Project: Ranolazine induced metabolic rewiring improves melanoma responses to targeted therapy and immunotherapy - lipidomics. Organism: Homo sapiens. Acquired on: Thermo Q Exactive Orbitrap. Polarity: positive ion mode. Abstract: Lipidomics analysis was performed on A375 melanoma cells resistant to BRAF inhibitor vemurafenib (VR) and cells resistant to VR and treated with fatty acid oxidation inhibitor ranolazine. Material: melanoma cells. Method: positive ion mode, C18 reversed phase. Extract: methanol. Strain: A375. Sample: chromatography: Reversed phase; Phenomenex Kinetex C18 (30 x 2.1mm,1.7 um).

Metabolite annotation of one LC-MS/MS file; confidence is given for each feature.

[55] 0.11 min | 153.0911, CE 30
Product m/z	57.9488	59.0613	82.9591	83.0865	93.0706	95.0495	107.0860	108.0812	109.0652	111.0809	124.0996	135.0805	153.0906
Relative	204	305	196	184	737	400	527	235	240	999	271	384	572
assignment	-	-	-	C6H11+	C7H9+	C6H7O+	C8H11+	-	C7H9O+	C7H11O+	-	C9H11O+	C9H13O2+ (precursor)
Which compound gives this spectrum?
The ion is C9H13O2+.

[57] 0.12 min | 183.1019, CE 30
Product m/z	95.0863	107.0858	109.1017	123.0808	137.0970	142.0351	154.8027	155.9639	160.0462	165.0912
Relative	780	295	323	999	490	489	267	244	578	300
assignment	C7H11+	C8H11+	C8H13+	C8H11O+	C9H13O+	-	-	-	-	C10H13O2+
What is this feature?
The ion is C10H15O3+.

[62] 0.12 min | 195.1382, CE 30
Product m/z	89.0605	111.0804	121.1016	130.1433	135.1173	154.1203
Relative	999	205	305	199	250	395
assignment	-	C7H11O+	C9H13+	-	C10H15+	-
Identity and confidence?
C12H19O2+; most likely C12H18O2 as [M+H]+. No structure assigned.

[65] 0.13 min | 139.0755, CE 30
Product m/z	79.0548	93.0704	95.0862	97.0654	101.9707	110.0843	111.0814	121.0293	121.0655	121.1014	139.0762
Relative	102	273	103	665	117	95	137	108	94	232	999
assignment	C6H7+	C7H9+	C7H11+	C6H9O+	-	-	C7H11O+	-	C8H9O+	-	C8H11O2+ (precursor)
Best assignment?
The ion is C8H11O2+.
Candidates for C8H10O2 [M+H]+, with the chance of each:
2-Acetyl-3,5-dimethylfuran, CC(=O)c1oc(C)cc1C, p=0.05
3-Acetyl-2,5-dimethylfuran, CC(=O)c1cc(C)oc1C, p=0.05
1-(4,5-dimethylfuran-2-yl)ethanone, CC(=O)c1cc(C)c(C)o1, p=0.04
[(E)-hex-2-en-4-ynyl] acetate, CC#CC=CCOC(C)=O, p=0.03
something else, p=0.83

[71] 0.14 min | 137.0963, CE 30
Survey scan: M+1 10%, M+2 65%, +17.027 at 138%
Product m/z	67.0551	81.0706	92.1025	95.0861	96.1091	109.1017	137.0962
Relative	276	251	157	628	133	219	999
assignment	C5H7+	C6H9+	-	C7H11+	-	C8H13+	C9H13O+ (precursor)
Best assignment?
The ion is C9H13O+.
Candidates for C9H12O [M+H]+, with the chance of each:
4-Ethyl-2-methylphenol, CCc1ccc(O)c(C)c1, p=0.05
2-Ethyl-6-methylphenol, CCc1cccc(C)c1O, p=0.04
Cc1ccc(C(C)O)cc1, p=0.04
2-Ethyl-4-methylphenol, CCc1cc(C)ccc1O, p=0.03
something else, p=0.84

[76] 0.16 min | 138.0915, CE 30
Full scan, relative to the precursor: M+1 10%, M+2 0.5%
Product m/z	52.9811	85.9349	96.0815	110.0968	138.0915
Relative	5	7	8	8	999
assignment	-	-	C6H10N+	C7H12N+	C8H12NO+ (precursor)
Annotation?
The ion is C8H12NO+.
Candidates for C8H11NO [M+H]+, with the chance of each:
6-ethylidene-5-methylidenepiperidin-2-one, C=C1CCC(=O)NC1=CC, p=0.24
6-prop-2-enyl-3,4-dihydro-1H-pyridin-2-one, C=CCC1=CCCC(=O)N1, p=0.08
4,5-dimethyl-1,3-dihydroazepin-2-one, CC1=C(C)CC(=O)NC=C1, p=0.07
6-ethenyl-5-methyl-3,4-dihydro-1H-pyridin-2-one, C=CC1=C(C)CCC(=O)N1, p=0.06
something else, p=0.55

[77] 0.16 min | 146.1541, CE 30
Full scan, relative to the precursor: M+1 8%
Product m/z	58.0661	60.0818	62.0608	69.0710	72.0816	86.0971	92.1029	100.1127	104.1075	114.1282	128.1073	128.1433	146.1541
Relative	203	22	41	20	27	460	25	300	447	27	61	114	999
assignment	C3H8N+	C3H10N+	C2H8NO+	C5H9+	C4H10N+	C5H12N+	-	C6H14N+	C5H14NO+	C7H16N+	-	C8H18N+	C8H20NO+ (precursor)
Annotation?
C8H20NO+; most likely C8H19NO as [M+H]+. No structure assigned. Class: Organonitrogen compounds.
Candidates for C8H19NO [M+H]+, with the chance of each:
N-ethyl-N-propylpropan-1-amine oxide, CCC[N+]([O-])(CC)CCC, p=0.31
CCCC[N+](C)([O-])CCC (in silico), p=0.06
something else, p=0.63

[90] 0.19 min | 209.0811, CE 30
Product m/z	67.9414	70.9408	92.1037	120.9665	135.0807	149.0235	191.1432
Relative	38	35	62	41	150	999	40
assignment	-	-	-	-	C9H11O+	C8H5O3+	-
Best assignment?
The ion is C11H13O4+.

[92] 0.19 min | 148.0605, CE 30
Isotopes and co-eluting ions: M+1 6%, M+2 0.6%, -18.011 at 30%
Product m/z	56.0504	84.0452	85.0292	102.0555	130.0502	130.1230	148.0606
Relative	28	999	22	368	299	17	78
assignment	C3H6N+	C4H6NO+	C4H5O2+	C4H8NO2+	C5H8NO3+	-	C5H10NO4+ (precursor)
Annotation?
C5H9NO4, seen as [M+H]+. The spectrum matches glutamic acid, NC(CCC(=O)O)C(=O)O (MSI level 2). (Organic acids and derivatives > Carboxylic acids and derivatives)

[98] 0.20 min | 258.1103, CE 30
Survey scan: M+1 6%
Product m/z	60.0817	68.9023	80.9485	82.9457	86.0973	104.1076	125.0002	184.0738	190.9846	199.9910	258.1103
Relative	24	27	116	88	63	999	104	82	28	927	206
assignment	-	-	-	-	C5H12N+	C5H14NO+	C2H6O4P+	C5H15NO4P+	-	-	C8H21NO6P+ (precursor)
Annotation?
The ion is C8H21NO6P+. Class: Glycerophospholipids.

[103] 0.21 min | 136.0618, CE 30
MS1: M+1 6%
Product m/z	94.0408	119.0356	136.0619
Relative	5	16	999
assignment	C4H4N3+	C5H3N4+	C5H6N5+ (precursor)
Best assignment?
The ion is C5H6N5+.

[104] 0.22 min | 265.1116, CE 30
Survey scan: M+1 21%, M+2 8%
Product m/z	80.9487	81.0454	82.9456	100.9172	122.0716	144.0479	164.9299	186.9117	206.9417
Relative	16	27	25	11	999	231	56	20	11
assignment	-	-	-	-	C6H8N3+	C6H10NOS+	-	-	-
What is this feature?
The ion is C12H17N4OS+. Class: Diazines.
